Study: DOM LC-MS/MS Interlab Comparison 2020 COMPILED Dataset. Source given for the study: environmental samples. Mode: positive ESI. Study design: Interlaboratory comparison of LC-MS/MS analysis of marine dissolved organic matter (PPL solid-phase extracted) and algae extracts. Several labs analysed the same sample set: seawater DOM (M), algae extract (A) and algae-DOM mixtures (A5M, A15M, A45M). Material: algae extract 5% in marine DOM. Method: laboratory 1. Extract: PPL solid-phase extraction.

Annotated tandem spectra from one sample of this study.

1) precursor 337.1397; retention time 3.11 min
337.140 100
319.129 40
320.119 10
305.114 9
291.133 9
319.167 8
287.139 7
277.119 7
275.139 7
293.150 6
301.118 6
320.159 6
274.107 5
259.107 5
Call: Composition C16H21N2O6+; not identified further. Estimated probability 0.99.
Peak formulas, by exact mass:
259.107: C14H15N2O3+
274.107: C15H16NO4+
275.139: C15H19N2O3+
277.119: C14H17N2O4+
293.150: C15H21N2O4+
301.118: C16H17N2O4+
305.114: C15H17N2O5+
319.129: C16H19N2O5+
337.140: C16H21N2O6+ precursor

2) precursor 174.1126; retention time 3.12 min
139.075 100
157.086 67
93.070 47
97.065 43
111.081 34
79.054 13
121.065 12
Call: C8H16NO3+; most likely C8H12O3 as [M+NH4]+. No structure assigned. Estimated probability 0.93.
Peak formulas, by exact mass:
79.054: C6H7+
93.070: C7H9+
97.065: C6H9O+
111.081: C7H11O+
121.065: C8H9O+
139.075: C8H11O2+
157.086: C8H13O3+

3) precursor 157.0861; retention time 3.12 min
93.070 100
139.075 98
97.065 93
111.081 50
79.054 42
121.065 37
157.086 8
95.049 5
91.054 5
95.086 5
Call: Composition C8H13O3+; not identified further. Estimated probability 1.00.
Peak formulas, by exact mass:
79.054: C6H7+
91.054: C7H7+
93.070: C7H9+
95.049: C6H7O+
95.086: C7H11+
97.065: C6H9O+
111.081: C7H11O+
121.065: C8H9O+
139.075: C8H11O2+
157.086: C8H13O3+ precursor

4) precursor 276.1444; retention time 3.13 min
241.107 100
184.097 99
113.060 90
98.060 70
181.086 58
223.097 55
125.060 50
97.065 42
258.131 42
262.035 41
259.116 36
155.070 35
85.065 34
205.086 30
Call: Composition C12H22NO6+; not identified further. Estimated probability 0.99.
Peak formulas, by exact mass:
85.065: C5H9O+
97.065: C6H9O+
113.060: C6H9O2+
125.060: C7H9O2+
155.070: C8H11O3+
181.086: C10H13O3+
184.097: C9H14NO3+
205.086: C12H13O3+
223.097: C12H15O4+
241.107: C12H17O5+

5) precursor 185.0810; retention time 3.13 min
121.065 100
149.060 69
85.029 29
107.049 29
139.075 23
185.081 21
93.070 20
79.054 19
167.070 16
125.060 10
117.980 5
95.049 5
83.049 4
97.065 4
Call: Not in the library, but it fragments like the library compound (CC=CC(CC(=O)O)CC(=O)O) offset by +12.0000 = +C. Ion C9H13O4+, neutral C9H12O4. The formula is firmer than the structure.
Peak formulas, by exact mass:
79.054: C6H7+
85.029: C4H5O2+
93.070: C7H9+
95.049: C6H7O+
97.065: C6H9O+
107.049: C7H7O+
121.065: C8H9O+
125.060: C7H9O2+
139.075: C8H11O2+
149.060: C9H9O2+
167.070: C9H11O3+
185.081: C9H13O4+ precursor

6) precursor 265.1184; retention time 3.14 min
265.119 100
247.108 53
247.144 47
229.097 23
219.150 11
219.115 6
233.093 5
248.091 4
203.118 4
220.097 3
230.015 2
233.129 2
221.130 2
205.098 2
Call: Composition C13H17N2O4+; not identified further. Estimated probability 0.99.
Peak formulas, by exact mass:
203.118: C12H15N2O+
205.098: C11H13N2O2+
220.097: C12H14NO3+
221.130: C12H17N2O2+
229.097: C13H13N2O2+
233.093: C12H13N2O3+
247.108: C13H15N2O3+
265.119: C13H17N2O4+ precursor

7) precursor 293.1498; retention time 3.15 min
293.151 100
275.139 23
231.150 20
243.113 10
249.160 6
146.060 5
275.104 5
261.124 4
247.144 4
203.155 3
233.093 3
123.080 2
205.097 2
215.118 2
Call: Composition C15H21N2O4+; not identified further. Estimated probability 0.99.
Peak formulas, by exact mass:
123.080: C8H11O+
146.060: C9H8NO+
203.155: C13H19N2+
205.097: C11H13N2O2+
215.118: C13H15N2O+
231.150: C14H19N2O+
233.093: C12H13N2O3+
243.113: C14H15N2O2+
247.144: C14H19N2O2+
249.160: C14H21N2O2+
261.124: C14H17N2O3+
275.139: C15H19N2O3+
293.151: C15H21N2O4+ precursor

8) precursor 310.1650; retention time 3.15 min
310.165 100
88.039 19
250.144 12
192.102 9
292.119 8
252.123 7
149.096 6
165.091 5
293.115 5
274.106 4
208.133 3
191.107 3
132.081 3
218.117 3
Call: Composition C16H24NO5+; not identified further. Estimated probability 1.00.
Peak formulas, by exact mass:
88.039: C3H6NO2+
132.081: C9H10N+
149.096: C10H13O+
165.091: C10H13O2+
191.107: C12H15O2+
192.102: C11H14NO2+
208.133: C12H18NO2+
218.117: C13H16NO2+
250.144: C14H20NO3+
252.123: C13H18NO4+
310.165: C16H24NO5+ precursor

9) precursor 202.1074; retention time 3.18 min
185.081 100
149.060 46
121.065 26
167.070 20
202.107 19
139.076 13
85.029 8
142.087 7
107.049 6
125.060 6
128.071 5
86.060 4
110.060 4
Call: Composition C9H16NO4+; not identified further. Estimated probability 0.97.
Peak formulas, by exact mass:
85.029: C4H5O2+
86.060: C4H8NO+
107.049: C7H7O+
110.060: C6H8NO+
121.065: C8H9O+
125.060: C7H9O2+
128.071: C6H10NO2+
139.076: C8H11O2+
142.087: C7H12NO2+
149.060: C9H9O2+
167.070: C9H11O3+
185.081: C9H13O4+
202.107: C9H16NO4+ precursor

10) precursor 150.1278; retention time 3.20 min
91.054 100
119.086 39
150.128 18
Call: Composition C10H16N+; not identified further. Class: Benzene and substituted derivatives. Estimated probability 1.00.
Peak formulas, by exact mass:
91.054: C7H7+
119.086: C9H11+
150.128: C10H16N+ precursor

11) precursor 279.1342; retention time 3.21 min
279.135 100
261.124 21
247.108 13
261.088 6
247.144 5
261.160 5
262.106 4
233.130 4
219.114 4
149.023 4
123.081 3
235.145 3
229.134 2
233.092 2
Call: Tentative composition C14H19N2O4+. Estimated probability 0.86.
Peak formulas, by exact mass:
123.081: C8H11O+
149.023: C8H5O3+
233.092: C12H13N2O3+
235.145: C13H19N2O2+
247.108: C13H15N2O3+
261.124: C14H17N2O3+
279.135: C14H19N2O4+ precursor

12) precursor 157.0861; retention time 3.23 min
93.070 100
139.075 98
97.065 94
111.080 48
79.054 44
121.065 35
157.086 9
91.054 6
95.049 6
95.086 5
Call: Composition C8H13O3+; not identified further. Estimated probability 1.00.
Peak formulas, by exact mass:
79.054: C6H7+
91.054: C7H7+
93.070: C7H9+
95.049: C6H7O+
95.086: C7H11+
97.065: C6H9O+
111.080: C7H11O+
121.065: C8H9O+
139.075: C8H11O2+
157.086: C8H13O3+ precursor
